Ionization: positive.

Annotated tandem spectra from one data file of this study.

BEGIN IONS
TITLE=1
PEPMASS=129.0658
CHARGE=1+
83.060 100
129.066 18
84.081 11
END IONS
The ion is C5H9N2O2+. Likely class: Carboxylic acids and derivatives.
Peak formulas, by exact mass: m/z 83.060 C4H7N2+ | m/z 129.066 C5H9N2O2+ precursor
Structure candidates, most likely first: Glutamine, NC(=O)CCC(N)C(=O)O as [M+H-H2O]+: 0.30 | 2-Amino-4-cyanobutanoic acid, N#CCCC(N)C(=O)O as [M+H]+: 0.17 | 5-amino-3,4-dihydro-2H-pyrrole-2-carboxylic acid, NC1=NC(C(=O)O)CC1 as [M+H]+: 0.06 | something else: 0.47

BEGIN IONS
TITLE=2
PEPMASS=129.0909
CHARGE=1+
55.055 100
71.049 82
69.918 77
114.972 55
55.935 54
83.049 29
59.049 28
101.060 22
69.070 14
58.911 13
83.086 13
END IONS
The ion is C7H13O2+.
Peak formulas, by exact mass: m/z 55.055 C4H7+ | m/z 59.049 C3H7O+ | m/z 69.070 C5H9+ | m/z 71.049 C4H7O+ | m/z 83.049 C5H7O+ | m/z 83.086 C6H11+ | m/z 101.060 C5H9O2+
Structure candidates, most likely first: Ethyl 4-pentenoate, C=CCCC(=O)OCC as [M+H]+: 0.16 | Ethyl 2-methylbut-2-enoate, CC=C(C)C(=O)OCC as [M+H]+: 0.13 | ethyl-(2R)-methyl-(3S)-hydroxybutanoate, CCOC(=O)C(C)C(C)O as [M+H-H2O]+: 0.07 | Ethyl 3,3-dimethylacrylate, CCOC(=O)C=C(C)C as [M+H]+: 0.03 | something else: 0.61

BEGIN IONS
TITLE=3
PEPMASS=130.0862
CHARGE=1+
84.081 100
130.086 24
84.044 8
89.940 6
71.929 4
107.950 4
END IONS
Ion C6H12NO2+, likely [M+H]+ of C6H11NO2; structure open. Likely class: Carboxylic acids and derivatives.
Peak formulas, by exact mass: m/z 84.044 C4H6NO+ | m/z 84.081 C5H10N+ | m/z 130.086 C6H12NO2+ precursor
Structure candidates for C6H11NO2 [M+H]+, most likely first: Pipecolic acid, O=C(O)C1CCCCN1: 0.49 | N-Methyl-L-proline, CN1CCCC1C(=O)O: 0.04 | something else: 0.47

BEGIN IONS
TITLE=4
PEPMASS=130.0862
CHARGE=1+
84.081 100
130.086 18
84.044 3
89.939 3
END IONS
Ion C6H12NO2+, likely [M+H]+ of C6H11NO2; structure open.
Peak formulas, by exact mass: m/z 84.081 C5H10N+ | m/z 130.086 C6H12NO2+ precursor
Structure candidates for C6H11NO2 [M+H]+, most likely first: Pipecolic acid, O=C(O)C1CCCCN1: 0.48 | N-Methyl-L-proline, CN1CCCC1C(=O)O: 0.04 | something else: 0.48

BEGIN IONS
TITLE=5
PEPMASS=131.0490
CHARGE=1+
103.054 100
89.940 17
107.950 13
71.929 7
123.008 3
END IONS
The ion is C9H7O+.
Peak formulas, by exact mass: m/z 103.054 C8H7+
Structure candidates for C9H8O2 [M+H-H2O]+, most likely first: Cinnamic acid, O=C(O)C=Cc1ccccc1: 0.42 | something else: 0.58

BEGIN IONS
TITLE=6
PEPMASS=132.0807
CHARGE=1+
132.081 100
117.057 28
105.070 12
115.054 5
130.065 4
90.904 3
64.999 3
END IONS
The ion is C9H10N+.
Peak formulas, by exact mass: m/z 105.070 C8H9+ | m/z 115.054 C9H7+ | m/z 117.057 C8H7N+• | m/z 132.081 C9H10N+ precursor

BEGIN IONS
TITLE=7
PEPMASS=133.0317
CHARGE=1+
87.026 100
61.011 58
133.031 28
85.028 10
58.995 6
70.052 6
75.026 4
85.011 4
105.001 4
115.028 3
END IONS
Ion C5H9O2S+, likely [M+H]+ of C5H8O2S; structure open. Likely class: Lactones.
Peak formulas, by exact mass: m/z 58.995 C2H3S+ | m/z 61.011 C2H5S+ | m/z 85.028 C4H5O2+ | m/z 87.026 C4H7S+ | m/z 133.031 C5H9O2S+ precursor
Structure candidates for C5H8O2S [M+H]+, most likely first: 3-methylsulfanyloxolan-2-one, CSC1CCOC1=O: 0.42 | something else: 0.58

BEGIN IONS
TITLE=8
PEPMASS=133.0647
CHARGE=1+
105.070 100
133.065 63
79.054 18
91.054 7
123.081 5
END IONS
The ion is C9H9O+. Likely class: Benzene and substituted derivatives.
Peak formulas, by exact mass: m/z 79.054 C6H7+ | m/z 91.054 C7H7+ | m/z 105.070 C8H9+ | m/z 133.065 C9H9O+ precursor

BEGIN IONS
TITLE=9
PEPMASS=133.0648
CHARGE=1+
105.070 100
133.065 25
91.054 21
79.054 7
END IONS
The ion is C9H9O+.
Peak formulas, by exact mass: m/z 79.054 C6H7+ | m/z 91.054 C7H7+ | m/z 105.070 C8H9+ | m/z 133.065 C9H9O+ precursor

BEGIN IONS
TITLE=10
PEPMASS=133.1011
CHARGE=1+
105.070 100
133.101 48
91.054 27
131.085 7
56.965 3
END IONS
The ion is C10H13+.
Peak formulas, by exact mass: m/z 91.054 C7H7+ | m/z 105.070 C8H9+ | m/z 133.101 C10H13+ precursor

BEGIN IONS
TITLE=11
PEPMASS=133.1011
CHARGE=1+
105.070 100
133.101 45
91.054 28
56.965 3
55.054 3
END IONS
The ion is C10H13+.
Peak formulas, by exact mass: m/z 91.054 C7H7+ | m/z 105.070 C8H9+ | m/z 133.101 C10H13+ precursor

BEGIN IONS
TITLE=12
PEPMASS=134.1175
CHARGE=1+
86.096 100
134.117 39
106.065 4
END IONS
The ion is C6H16NO2+.
Peak formulas, by exact mass: m/z 86.096 C5H12N+ | m/z 134.117 C6H16NO2+ precursor
